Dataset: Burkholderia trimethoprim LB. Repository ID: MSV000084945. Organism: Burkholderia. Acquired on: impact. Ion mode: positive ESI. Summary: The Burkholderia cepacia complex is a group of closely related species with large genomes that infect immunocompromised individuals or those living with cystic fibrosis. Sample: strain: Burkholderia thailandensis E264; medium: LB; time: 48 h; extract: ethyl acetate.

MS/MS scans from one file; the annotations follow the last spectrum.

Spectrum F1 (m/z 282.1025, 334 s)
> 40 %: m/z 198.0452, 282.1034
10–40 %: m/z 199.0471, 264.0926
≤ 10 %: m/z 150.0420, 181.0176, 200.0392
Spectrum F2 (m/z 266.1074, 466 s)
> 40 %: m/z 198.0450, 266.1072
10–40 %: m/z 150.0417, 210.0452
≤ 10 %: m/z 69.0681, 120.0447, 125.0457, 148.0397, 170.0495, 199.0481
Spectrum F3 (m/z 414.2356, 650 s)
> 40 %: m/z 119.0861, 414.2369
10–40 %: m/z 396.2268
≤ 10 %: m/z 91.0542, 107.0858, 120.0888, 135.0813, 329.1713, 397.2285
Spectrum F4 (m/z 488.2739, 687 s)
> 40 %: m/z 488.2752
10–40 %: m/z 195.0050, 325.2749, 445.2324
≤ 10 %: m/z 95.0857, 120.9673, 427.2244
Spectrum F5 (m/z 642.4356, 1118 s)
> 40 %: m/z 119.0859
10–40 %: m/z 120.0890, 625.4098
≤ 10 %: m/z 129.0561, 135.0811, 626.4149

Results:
F1 (282.1025): C11H16N5O2S+; most likely C11H15N5O2S as [M+H]+. No structure assigned. Class: Imidazopyrimidines.
Ranked candidates for C11H15N5O2S [M+H]+: CSc1nc(NCC=C(C)CO)c2[nH]c(=O)[nH]c2n1 (in silico): 0.10 | none of these: 0.90
Peaks: 150.0420 C5H4N5O+ | 198.0452 C6H8N5OS+ loss of C5H8O | 264.0926 C11H14N5OS+ loss of H2O | 282.1034 precursor
F2 (266.1074): C11H16N5OS+; most likely C11H15N5OS as [M+H]+. No structure assigned. Class: Imidazopyrimidines.
Ranked candidates for C11H15N5OS [M+H]+: CSc1nc(NCC=C(C)C)c2[nH]c(=O)[nH]c2n1 (in silico): 0.14 | none of these: 0.86
Peaks: 120.0447 C7H6NO+ | 125.0457 C4H5N4O+ | 150.0417 C5H4N5O+ | 170.0495 C5H8N5S+ loss of C6H8O | 198.0450 C6H8N5OS+ loss of C5H8 | 210.0452 C7H8N5OS+ loss of C4H8 | 266.1072 precursor
F3 (414.2356): Formula only (level 4): C24H29F2N3O, [M+H]+.
Peaks: 107.0858 C8H11+ | 135.0813 C9H11O+ | 329.1713 C21H23F2O+ loss of C3H7N3 | 396.2268 C24H28F2N3+ loss of H2O | 414.2369 precursor
F4 (488.2739): C22H44NNaO7P+; most likely C22H44NO7P as [M+Na]+. No structure assigned. Class: Glycerophospholipids.
Peaks: 95.0857 C7H11+ | 325.2749 C20H37O3+ | 427.2244 C20H37NaO6P+ loss of C2H7NO | 445.2324 C20H39NaO7P+ loss of C2H5N | 488.2752 precursor
F5 (642.4356): Formula only (level 4): C36H61NO7, [M+Na]+.
Peaks: 119.0859 C9H11+ | 625.4098 C36H58NaO7+ loss of NH3
